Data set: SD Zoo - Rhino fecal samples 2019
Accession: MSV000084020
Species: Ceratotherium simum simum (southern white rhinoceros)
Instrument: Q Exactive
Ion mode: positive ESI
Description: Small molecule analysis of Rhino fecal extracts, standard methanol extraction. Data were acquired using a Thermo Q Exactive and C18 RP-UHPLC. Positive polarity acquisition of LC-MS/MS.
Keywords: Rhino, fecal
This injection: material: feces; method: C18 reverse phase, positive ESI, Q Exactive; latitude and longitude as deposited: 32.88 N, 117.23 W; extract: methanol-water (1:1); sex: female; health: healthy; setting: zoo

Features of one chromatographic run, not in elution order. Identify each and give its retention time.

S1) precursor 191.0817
Other peaks: 69.070 81.070 [C6H9+ loss of C4H2N2O2] 93.070 [C7H9+ loss of C3H2N2O2] 95.085 [C7H11+ loss of C3N2O2] 107.086 [C8H11+ loss of C2N2O2] 119.086 [C9H11+ loss of CN2O2] 121.101 131.086 135.081 [C9H11O+ loss of CN2O] 145.076 [C9H9N2+ loss of CH2O2] 145.101 149.096 163.112 163.148 173.072 [C10H9N2O+ loss of H2O] 173.096 173.133
Main peaks: 191.082 [precursor]
Identity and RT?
Ion formula C10H11N2O2+; adduct and structure open. (p = 0.95). RT 169 s.

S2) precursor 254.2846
Other peaks: 69.070 [C5H9+ loss of C12H27N] 71.086 [C5H11+ loss of C12H25N] 73.029 83.086 [C6H11+ loss of C11H25N]
Main peaks: 254.284 [precursor]
Identity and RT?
Ion formula C17H36N+; adduct and structure open. (p = 1.00). RT 348 s.

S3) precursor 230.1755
Other peaks: 84.960 98.974 106.086 [C4H12NO2+ loss of C8H12O] 153.832 204.933
Main peaks: 154.123 [C9H16NO+ loss of C3H8O2] 172.133 [C9H18NO2+ loss of C3H6O]
Which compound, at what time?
C12H24NO3+; most likely C12H23NO3 as [M+H]+. No structure assigned. (p = 0.97). RT 128 s.

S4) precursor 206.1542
Other peaks: 71.086 [C5H11+ loss of C8H9NO] 88.112 [C5H14N+ loss of C8H6O] 93.070 [C7H9+ loss of C6H11NO] 119.049 [C8H7O+ loss of C5H13N] 147.044 147.116 [C11H15+ loss of C2H5NO] 151.075 161.133 [C12H17+ loss of CH3NO] 164.047 179.070 188.107 192.041 204.090
Main peaks: 91.054 [C7H7+ loss of C6H13NO] 136.076 [C8H10NO+ loss of C5H10] 206.154 [precursor]
Identity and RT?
C13H20NO+; most likely C13H19NO as [M+H]+. No structure assigned. Likely class: Benzene and substituted derivatives. (p = 0.96). RT 277 s.
Ranked candidates for C13H19NO [M+H]+: N-pentyl-2-phenylacetamide, CCCCCNC(=O)Cc1ccccc1: 9%; N-(2-methylbutyl)-2-phenylacetamide, CCC(C)CNC(=O)Cc1ccccc1: 7%; none of these: 84%

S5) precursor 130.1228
Other peaks: 71.930 72.937 78.997 84.081 [C5H10N+ loss of C2H6O] 87.004 88.112 [C5H14N+ loss of C2H2O] 88.953 89.940 91.054 97.008 103.055 107.951 113.964 120.023
Main peaks: 60.045 [C2H6NO+ loss of C5H10] 71.086 [C5H11+ loss of C2H5NO] 125.961 130.123 [precursor]
Annotation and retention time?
C7H16NO+; most likely C7H15NO as [M+H]+. No structure assigned. (p = 0.94). RT 162 s.
Ranked candidates for C7H15NO [M+H]+: N-pentylacetamide, CCCCCNC(C)=O: 21%; none of these: 79%
